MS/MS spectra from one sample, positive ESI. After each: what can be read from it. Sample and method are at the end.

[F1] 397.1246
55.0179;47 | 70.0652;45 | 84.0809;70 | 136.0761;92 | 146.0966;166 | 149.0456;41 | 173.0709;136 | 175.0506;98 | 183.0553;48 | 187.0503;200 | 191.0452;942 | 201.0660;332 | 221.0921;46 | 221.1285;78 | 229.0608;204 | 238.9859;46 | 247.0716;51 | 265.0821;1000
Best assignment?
C17H21N2O9+; most likely C17H20N2O9 as [M+H]+. No structure assigned. CE 50.
Assigned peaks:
- 55.0179 = C3H3O+
- 70.0652 = C4H8N+
- 84.0809 = C5H10N+
- 136.0761 = C8H10NO+
- 146.0966 = C10H12N+
- 149.0456 = C5H9O5+
- 173.0709 = C10H9N2O+
- 175.0506 = C9H7N2O2+
- 183.0553 = C11H7N2O+
- 187.0503 = C10H7N2O2+
- 191.0452 = C9H7N2O3+
- 201.0660 = C11H9N2O2+
- 221.0921 = C11H13N2O3+
- 221.1285 = C12H17N2O2+
- 229.0608 = C12H9N2O3+
- 247.0716 = C12H11N2O4+
- 265.0821 = C12H13N2O5+

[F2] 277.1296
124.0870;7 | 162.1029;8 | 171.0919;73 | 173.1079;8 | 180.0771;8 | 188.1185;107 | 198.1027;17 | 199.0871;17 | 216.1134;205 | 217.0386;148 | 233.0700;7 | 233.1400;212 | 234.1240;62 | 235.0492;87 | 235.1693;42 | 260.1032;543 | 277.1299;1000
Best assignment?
Formula C13H16N4O3 ([M+H]+), rings plus double bonds: 8. No structure assigned. CE 20.
Assigned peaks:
- 171.0919 = C11H11N2+
- 188.1185 = C11H14N3+ (C2H3NO3 lost)
- 216.1134 = C12H14N3O+ (CH3NO2 lost)
- 233.1400 = C12H17N4O+ (CO2 lost)
- 234.1240 = C12H16N3O2+ (HNCO lost)
- 260.1032 = C13H14N3O3+ (NH3 lost)
- 277.1299 = C13H17N4O3+ (precursor)

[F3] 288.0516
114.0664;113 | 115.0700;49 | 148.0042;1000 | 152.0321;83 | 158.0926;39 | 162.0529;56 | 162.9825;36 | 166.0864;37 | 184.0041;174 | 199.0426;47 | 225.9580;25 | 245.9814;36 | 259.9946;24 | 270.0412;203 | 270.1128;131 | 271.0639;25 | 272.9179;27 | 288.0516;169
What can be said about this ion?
C9H15NNaO6S+; most likely C9H15NO6S as [M+Na]+. No structure assigned. CE 25.
Assigned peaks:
- 148.0042 = C2H7NNaO3S+
- 152.0321 = C5H7NNaO3+
- 162.0529 = C7H9NNaO2+
- 184.0041 = C5H7NNaO3S+
- 199.0426 = C9H11O3S+ (H4NNaO3 lost)
- 270.0412 = C9H13NNaO5S+ (H2O lost)
- 288.0516 = C9H15NNaO6S+ (precursor)

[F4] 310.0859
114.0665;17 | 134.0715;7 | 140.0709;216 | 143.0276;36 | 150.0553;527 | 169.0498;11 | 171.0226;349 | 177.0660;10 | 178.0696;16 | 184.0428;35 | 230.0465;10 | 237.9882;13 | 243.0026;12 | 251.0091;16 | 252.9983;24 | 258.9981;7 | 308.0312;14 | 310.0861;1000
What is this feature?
C13H16N3O4S+; most likely C13H15N3O4S as [M+H]+. No structure assigned. CE 20.
Assigned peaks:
- 140.0709 = C7H10NO2+
- 143.0276 = C5H7N2OS+
- 150.0553 = C8H8NO2+
- 171.0226 = C6H7N2O2S+
- 184.0428 = C8H10NO2S+
- 310.0861 = C13H16N3O4S+ (precursor)

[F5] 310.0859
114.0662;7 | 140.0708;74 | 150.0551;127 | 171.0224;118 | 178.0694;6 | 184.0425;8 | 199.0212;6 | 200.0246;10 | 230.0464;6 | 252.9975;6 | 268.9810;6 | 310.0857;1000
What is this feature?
C13H16N3O4S+; most likely C13H15N3O4S as [M+H]+. No structure assigned. CE 15.
Assigned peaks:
- 114.0662 = C4H8N3O+
- 140.0708 = C7H10NO2+
- 150.0551 = C8H8NO2+
- 171.0224 = C6H7N2O2S+
- 178.0694 = C10H12NS+
- 184.0425 = C8H10NO2S+
- 199.0212 = C12H7OS+
- 310.0857 = C13H16N3O4S+ (precursor)

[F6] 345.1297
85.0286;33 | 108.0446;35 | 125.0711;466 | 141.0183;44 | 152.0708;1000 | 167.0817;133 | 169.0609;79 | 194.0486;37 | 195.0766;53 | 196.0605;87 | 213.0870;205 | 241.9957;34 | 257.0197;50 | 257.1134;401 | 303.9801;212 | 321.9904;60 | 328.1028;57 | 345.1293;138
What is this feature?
The ion is C14H21N2O8+. CE 25.
Assigned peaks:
- 125.0711 = C6H9N2O+
- 141.0183 = C6H5O4+
- 152.0708 = C8H10NO2+
- 167.0817 = C8H11N2O2+
- 169.0609 = C7H9N2O3+
- 195.0766 = C9H11N2O3+
- 196.0605 = C9H10NO4+
- 213.0870 = C9H13N2O4+
- 257.1134 = C11H17N2O5+ (C3H4O3 lost)
- 328.1028 = C14H18NO8+ (NH3 lost)
- 345.1293 = C14H21N2O8+ (precursor)
Possible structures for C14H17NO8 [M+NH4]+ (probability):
- 30% Acetaminophen glucuronide, CC(=O)Nc1ccc(OC2OC(C(=O)O)C(O)C(O)C2O)cc1
- 70% something else

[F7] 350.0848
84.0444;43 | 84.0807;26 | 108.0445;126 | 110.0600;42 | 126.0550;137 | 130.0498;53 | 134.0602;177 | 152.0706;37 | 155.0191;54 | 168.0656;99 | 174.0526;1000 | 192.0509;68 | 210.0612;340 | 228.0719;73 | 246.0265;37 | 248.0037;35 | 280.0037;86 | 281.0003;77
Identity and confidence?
The ion is C14H17NNaO8+. Another ion of the same compound would help confirm this. CE 50.
Assigned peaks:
- 84.0444 = C4H6NO+
- 108.0445 = C6H6NO+
- 110.0600 = C6H8NO+
- 126.0550 = C6H8NO2+
- 130.0498 = C5H8NO3+
- 134.0602 = C8H8NO+
- 155.0191 = C3H7O7+
- 168.0656 = C8H10NO3+
- 174.0526 = C8H9NNaO2+
- 192.0509 = C6H10NO6+
- 210.0612 = C6H12NO7+
- 228.0719 = C6H14NO8+

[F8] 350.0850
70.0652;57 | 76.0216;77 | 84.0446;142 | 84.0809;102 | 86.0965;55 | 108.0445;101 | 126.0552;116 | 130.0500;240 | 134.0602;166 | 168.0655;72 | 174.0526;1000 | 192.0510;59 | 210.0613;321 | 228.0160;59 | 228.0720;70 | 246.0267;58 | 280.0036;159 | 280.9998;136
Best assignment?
The ion is C14H17NNaO8+. Another ion of the same compound would help confirm this. CE 50.
Assigned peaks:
- 70.0652 = C4H8N+
- 84.0446 = C4H6NO+
- 84.0809 = C5H10N+
- 86.0965 = C5H12N+
- 108.0445 = C6H6NO+
- 126.0552 = C6H8NO2+
- 130.0500 = C5H8NO3+
- 134.0602 = C8H8NO+
- 168.0655 = C8H10NO3+
- 174.0526 = C8H9NNaO2+
- 192.0510 = C6H10NO6+
- 210.0613 = C6H12NO7+
- 228.0720 = C6H14NO8+

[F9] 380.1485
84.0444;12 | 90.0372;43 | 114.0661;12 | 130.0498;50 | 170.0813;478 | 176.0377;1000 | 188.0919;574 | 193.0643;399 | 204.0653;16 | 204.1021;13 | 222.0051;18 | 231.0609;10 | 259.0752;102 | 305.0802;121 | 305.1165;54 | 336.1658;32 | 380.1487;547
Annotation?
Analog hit: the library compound | CC(O)CNC(CCC(=O)NC(CS)C(=O)NCC(=O)O)C(=O)O | [M+H]+ | delta +14.0157 | +CH2. (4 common, 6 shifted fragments) Likely C14H25N3O7S, observed as [M+H]+. Treat the relationship as a lead only. CE 20.
Assigned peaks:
- 84.0444 = C4H6NO+
- 90.0372 = C3H8NS+
- 130.0498 = C5H8NO3+
- 170.0813 = C8H12NO3+
- 176.0377 = C6H10NO3S+
- 188.0919 = C8H14NO4+
- 259.0752 = C10H15N2O4S+
- 305.0802 = C11H17N2O6S+ (C3H9NO lost)
- 305.1165 = C12H21N2O5S+ (C2H5NO2 lost)
- 380.1487 = C14H26N3O7S+ (precursor)

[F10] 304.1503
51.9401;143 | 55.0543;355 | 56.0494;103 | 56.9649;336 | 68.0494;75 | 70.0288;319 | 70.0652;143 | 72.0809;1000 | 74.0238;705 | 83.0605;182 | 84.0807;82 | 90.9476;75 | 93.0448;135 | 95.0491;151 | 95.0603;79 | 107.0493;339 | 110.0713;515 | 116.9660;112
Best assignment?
C12H22N3O6+; most likely C12H21N3O6 as [M+H]+. No structure assigned. CE 80.
Assigned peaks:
- 55.0543 = C4H7+
- 56.0494 = C3H6N+
- 68.0494 = C4H6N+
- 70.0288 = C3H4NO+
- 70.0652 = C4H8N+
- 72.0809 = C4H10N+
- 74.0238 = C2H4NO2+
- 83.0605 = C4H7N2+
- 84.0807 = C5H10N+
- 93.0448 = C5H5N2+
- 95.0491 = C6H7O+
- 95.0603 = C5H7N2+
- 107.0493 = C7H7O+
- 110.0713 = C5H8N3+

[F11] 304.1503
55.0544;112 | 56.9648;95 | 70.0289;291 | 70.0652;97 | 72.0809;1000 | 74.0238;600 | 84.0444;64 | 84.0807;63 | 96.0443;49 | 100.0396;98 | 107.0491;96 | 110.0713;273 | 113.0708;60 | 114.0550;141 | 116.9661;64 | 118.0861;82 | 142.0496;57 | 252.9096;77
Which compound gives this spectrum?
C12H22N3O6+; most likely C12H21N3O6 as [M+H]+. No structure assigned. CE 60.
Assigned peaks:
- 55.0544 = C4H7+
- 70.0289 = C3H4NO+
- 70.0652 = C4H8N+
- 72.0809 = C4H10N+
- 74.0238 = C2H4NO2+
- 84.0444 = C4H6NO+
- 84.0807 = C5H10N+
- 96.0443 = C5H6NO+
- 100.0396 = C4H6NO2+
- 107.0491 = C7H7O+
- 110.0713 = C5H8N3+
- 113.0708 = C5H9N2O+
- 114.0550 = C5H8NO2+
- 118.0861 = C5H12NO2+
- 142.0496 = C6H8NO3+

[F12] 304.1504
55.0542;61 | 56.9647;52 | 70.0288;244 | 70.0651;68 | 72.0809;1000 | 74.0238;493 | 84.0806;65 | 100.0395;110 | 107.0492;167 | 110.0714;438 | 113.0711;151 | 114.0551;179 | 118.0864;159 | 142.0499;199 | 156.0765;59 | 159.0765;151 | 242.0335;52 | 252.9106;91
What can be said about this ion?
C12H22N3O6+; most likely C12H21N3O6 as [M+H]+. No structure assigned. CE 50.
Assigned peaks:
- 55.0542 = C4H7+
- 70.0288 = C3H4NO+
- 70.0651 = C4H8N+
- 72.0809 = C4H10N+
- 74.0238 = C2H4NO2+
- 84.0806 = C5H10N+
- 100.0395 = C4H6NO2+
- 107.0492 = C7H7O+
- 110.0714 = C5H8N3+
- 113.0711 = C5H9N2O+
- 114.0551 = C5H8NO2+
- 118.0864 = C5H12NO2+
- 142.0499 = C6H8NO3+
- 156.0765 = C6H10N3O2+
- 159.0765 = C6H11N2O3+

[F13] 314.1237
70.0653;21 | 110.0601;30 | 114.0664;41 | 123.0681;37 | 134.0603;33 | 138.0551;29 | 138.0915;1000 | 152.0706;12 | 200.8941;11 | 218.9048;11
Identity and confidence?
C14H20NO7+; most likely C14H19NO7 as [M+H]+. No structure assigned. CE 50.
Assigned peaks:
- 138.0915 = C8H12NO+

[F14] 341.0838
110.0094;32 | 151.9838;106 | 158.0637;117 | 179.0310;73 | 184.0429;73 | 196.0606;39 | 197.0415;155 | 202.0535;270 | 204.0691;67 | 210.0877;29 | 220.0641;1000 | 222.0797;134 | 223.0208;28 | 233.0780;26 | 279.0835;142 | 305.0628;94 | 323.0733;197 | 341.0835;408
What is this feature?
C11H21N2O6S2+; most likely C11H20N2O6S2 as [M+H]+. No structure assigned. CE 20.
Assigned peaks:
- 151.9838 = C3H6NO2S2+
- 158.0637 = C7H12NOS+
- 179.0310 = C5H11N2OS2+
- 184.0429 = C8H10NO2S+
- 197.0415 = C5H13N2O2S2+
- 202.0535 = C8H12NO3S+
- 204.0691 = C8H14NO3S+
- 220.0641 = C8H14NO4S+
- 222.0797 = C8H16NO4S+
- 279.0835 = C10H19N2O3S2+ (CH2O3 lost)
- 305.0628 = C11H17N2O4S2+ (2 H2O lost)
- 323.0733 = C11H19N2O5S2+ (H2O lost)
- 341.0835 = C11H21N2O6S2+ (precursor)

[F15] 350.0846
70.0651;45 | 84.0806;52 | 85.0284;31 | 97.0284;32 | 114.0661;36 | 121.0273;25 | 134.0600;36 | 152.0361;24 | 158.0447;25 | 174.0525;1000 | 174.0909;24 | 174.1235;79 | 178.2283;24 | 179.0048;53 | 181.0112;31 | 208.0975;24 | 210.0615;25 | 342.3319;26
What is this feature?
[M+Na]+ of C14H17NO8: Acetaminophen glucuronide, CC(=O)Nc1ccc(OC2OC(C(=O)O)C(O)C(O)C2O)cc1, or an isomer much like it. CE 40.
Assigned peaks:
- 70.0651 = C4H8N+
- 84.0806 = C5H10N+
- 174.0525 = C8H9NNaO2+
Possible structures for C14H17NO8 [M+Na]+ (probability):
- 24% Acetaminophen glucuronide, CC(=O)Nc1ccc(OC2OC(C(=O)O)C(O)C(O)C2O)cc1
- 76% something else

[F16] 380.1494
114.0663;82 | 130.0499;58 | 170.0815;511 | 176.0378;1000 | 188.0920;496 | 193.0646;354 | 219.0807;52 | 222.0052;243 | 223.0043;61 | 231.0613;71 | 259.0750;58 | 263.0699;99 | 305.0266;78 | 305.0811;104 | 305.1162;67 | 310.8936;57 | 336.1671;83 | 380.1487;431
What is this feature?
C14H26N3O7S+; most likely C14H25N3O7S as [M+H]+. No structure assigned. CE 20.
Assigned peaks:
- 114.0663 = C4H8N3O+
- 130.0499 = C5H8NO3+
- 170.0815 = C8H12NO3+
- 176.0378 = C6H10NO3S+
- 188.0920 = C8H14NO4+
- 219.0807 = C8H15N2O3S+
- 231.0613 = C8H11N2O6+
- 259.0750 = C10H15N2O4S+
- 263.0699 = C9H15N2O5S+
- 305.0811 = C11H17N2O6S+ (C3H9NO lost)
- 305.1162 = C12H21N2O5S+ (C2H5NO2 lost)
- 380.1487 = C14H26N3O7S+ (precursor)

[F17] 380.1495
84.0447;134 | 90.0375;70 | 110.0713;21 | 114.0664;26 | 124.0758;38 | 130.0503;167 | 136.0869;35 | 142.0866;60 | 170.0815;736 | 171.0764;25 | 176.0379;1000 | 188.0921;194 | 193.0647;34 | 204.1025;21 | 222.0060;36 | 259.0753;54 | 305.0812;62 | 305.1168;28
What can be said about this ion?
C14H26N3O7S+; most likely C14H25N3O7S as [M+H]+. No structure assigned. CE 30.
Assigned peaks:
- 84.0447 = C4H6NO+
- 90.0375 = C3H8NS+
- 130.0503 = C5H8NO3+
- 142.0866 = C7H12NO2+
- 170.0815 = C8H12NO3+
- 176.0379 = C6H10NO3S+
- 188.0921 = C8H14NO4+
- 259.0753 = C10H15N2O4S+
- 305.0812 = C11H17N2O6S+ (C3H9NO lost)

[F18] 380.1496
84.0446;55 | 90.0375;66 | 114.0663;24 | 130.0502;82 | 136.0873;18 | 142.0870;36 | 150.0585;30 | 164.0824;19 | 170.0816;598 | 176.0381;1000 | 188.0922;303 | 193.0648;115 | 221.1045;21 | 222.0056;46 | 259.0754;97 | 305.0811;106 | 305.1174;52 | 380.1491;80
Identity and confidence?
C14H26N3O7S+; most likely C14H25N3O7S as [M+H]+. No structure assigned. Class: Carboxylic acids and derivatives. CE 25.
Assigned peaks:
- 84.0446 = C4H6NO+
- 90.0375 = C3H8NS+
- 130.0502 = C5H8NO3+
- 170.0816 = C8H12NO3+
- 176.0381 = C6H10NO3S+
- 188.0922 = C8H14NO4+
- 259.0754 = C10H15N2O4S+
- 305.0811 = C11H17N2O6S+ (C3H9NO lost)
- 305.1174 = C12H21N2O5S+ (C2H5NO2 lost)
- 380.1491 = C14H26N3O7S+ (precursor)

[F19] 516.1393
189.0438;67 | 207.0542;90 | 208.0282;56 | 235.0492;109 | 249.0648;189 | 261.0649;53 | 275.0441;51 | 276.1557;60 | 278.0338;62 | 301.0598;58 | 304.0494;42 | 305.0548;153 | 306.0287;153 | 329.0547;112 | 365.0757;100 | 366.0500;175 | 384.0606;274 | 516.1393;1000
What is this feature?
Best formula C16H23F2N5O12 as [M+H]+; not identified further. CE 20.
Assigned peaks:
- 249.0648 = C4H11F2N4O6+
- 261.0649 = C5H11F2N4O6+
- 275.0441 = C5H9F2N4O7+
- 276.1557 = C11H22N3O5+
- 278.0338 = C7H6F2N5O5+
- 301.0598 = C7H11F2N4O7+
- 304.0494 = C9H8F2N5O5+
- 305.0548 = C6H11F2N4O8+
- 306.0287 = C8H6F2N5O6+
- 329.0547 = C8H11F2N4O8+
- 365.0757 = C8H15F2N4O10+
- 366.0500 = C10H10F2N5O8+
- 384.0606 = C10H12F2N5O9+
- 516.1393 = C16H24F2N5O12+ (precursor)

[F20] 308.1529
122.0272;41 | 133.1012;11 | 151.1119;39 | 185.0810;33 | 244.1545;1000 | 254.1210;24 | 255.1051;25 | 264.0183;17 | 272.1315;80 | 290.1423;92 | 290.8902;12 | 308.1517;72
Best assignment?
C13H26NO5S+; most likely C13H25NO5S as [M+H]+. No structure assigned. CE 15.
Assigned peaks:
- 122.0272 = C3H8NO2S+
- 244.1545 = C12H22NO4+ (CH4OS lost)
- 272.1315 = C13H22NO3S+ (2 H2O lost)
- 290.1423 = C13H24NO4S+ (H2O lost)
- 308.1517 = C13H26NO5S+ (precursor)

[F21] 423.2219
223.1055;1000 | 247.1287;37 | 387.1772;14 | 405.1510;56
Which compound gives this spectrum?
The ion is C18H32N4NaO6+. CE 15.
Assigned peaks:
- 223.1055 = C9H16N2NaO3+

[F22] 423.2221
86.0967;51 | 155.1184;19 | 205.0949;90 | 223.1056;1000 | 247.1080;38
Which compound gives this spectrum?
The ion is C18H32N4NaO6+. CE 40.
Assigned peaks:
- 86.0967 = C5H12N+
- 205.0949 = C9H14N2NaO2+
- 223.1056 = C9H16N2NaO3+

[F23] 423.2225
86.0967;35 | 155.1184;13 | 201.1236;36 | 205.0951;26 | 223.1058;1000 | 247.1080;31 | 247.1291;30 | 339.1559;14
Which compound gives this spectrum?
The ion is C18H32N4NaO6+. CE 30.
Assigned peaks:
- 223.1058 = C9H16N2NaO3+

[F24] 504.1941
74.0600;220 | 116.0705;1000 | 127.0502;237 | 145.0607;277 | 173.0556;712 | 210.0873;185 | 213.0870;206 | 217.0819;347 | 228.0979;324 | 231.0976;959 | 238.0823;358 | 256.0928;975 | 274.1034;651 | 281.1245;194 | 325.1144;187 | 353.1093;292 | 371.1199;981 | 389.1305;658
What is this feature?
C19H30N5O11+; most likely C19H29N5O11 as [M+H]+. No structure assigned. CE 30.
Assigned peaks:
- 74.0600 = C3H8NO+
- 116.0705 = C5H10NO2+
- 127.0502 = C5H7N2O2+
- 145.0607 = C5H9N2O3+
- 173.0556 = C6H9N2O4+
- 210.0873 = C9H12N3O3+
- 213.0870 = C9H13N2O4+
- 217.0819 = C8H13N2O5+
- 228.0979 = C9H14N3O4+
- 231.0976 = C9H15N2O5+
- 238.0823 = C10H12N3O4+
- 256.0928 = C10H14N3O5+
- 274.1034 = C10H16N3O6+
- 371.1199 = C14H19N4O8+
- 389.1305 = C14H21N4O9+
Possible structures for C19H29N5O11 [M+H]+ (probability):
- 10% CC(O)C(NC(=O)CNC(=O)C(N)CC(=O)O)C(=O)NC(CC(=O)O)C(=O)N1CCCC1C(=O)O (in silico)
- 90% something else

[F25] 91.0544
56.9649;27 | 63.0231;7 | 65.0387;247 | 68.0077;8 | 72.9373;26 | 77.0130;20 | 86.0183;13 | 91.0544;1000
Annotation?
The ion is C7H7+. CE 25.
Assigned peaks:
- 65.0387 = C5H5+ (C2H2 lost)
- 91.0544 = C7H7+ (precursor)

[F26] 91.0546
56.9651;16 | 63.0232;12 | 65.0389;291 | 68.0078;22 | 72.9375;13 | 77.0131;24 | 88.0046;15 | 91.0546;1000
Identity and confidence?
The ion is C7H7+. CE 25.
Assigned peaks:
- 63.0232 = C5H3+ (C2H4 lost)
- 65.0389 = C5H5+ (C2H2 lost)
- 91.0546 = C7H7+ (precursor)

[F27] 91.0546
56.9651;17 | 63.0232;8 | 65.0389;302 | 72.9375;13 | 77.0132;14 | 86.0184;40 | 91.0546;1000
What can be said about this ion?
The ion is C7H7+. CE 25.
Assigned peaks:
- 65.0389 = C5H5+ (C2H2 lost)
- 91.0546 = C7H7+ (precursor)

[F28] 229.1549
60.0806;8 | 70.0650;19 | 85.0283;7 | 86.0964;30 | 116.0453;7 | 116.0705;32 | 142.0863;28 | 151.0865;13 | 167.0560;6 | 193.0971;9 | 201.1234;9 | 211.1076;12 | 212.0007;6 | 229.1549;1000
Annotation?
C11H21N2O3+; most likely C11H20N2O3 as [M+H]+. No structure assigned. CE 20.
Assigned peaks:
- 60.0806 = C3H10N+
- 70.0650 = C4H8N+
- 85.0283 = C4H5O2+
- 86.0964 = C5H12N+
- 116.0705 = C5H10NO2+
- 142.0863 = C7H12NO2+ (C4H9NO lost)
- 151.0865 = C8H11N2O+ (C3H10O2 lost)
- 201.1234 = C9H17N2O3+ (C2H4 lost)
- 229.1549 = C11H21N2O3+ (precursor)
Possible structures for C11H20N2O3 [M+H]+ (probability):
- 30% Leucylproline, CC(C)CC(N)C(=O)N1CCCC1C(=O)O
- 23% H-Ile-Pro-OH, CCC(C)C(N)C(=O)N1CCCC1C(=O)O
- 47% something else

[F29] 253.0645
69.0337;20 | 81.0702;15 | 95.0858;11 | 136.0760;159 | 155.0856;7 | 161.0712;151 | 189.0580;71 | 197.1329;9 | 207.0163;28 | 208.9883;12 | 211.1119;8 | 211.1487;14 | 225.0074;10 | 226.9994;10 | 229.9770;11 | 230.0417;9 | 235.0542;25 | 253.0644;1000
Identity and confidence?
C11H13N2O3S+; most likely C11H12N2O3S as [M+H]+. No structure assigned. CE 20.
Assigned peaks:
- 69.0337 = C4H5O+
- 81.0702 = C6H9+
- 95.0858 = C7H11+
- 136.0760 = C8H10NO+
- 161.0712 = C9H9N2O+ (C2H4O2S lost)
- 235.0542 = C11H11N2O2S+ (H2O lost)
- 253.0644 = C11H13N2O3S+ (precursor)

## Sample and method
Organism listed for the study: Homo sapiens
Project: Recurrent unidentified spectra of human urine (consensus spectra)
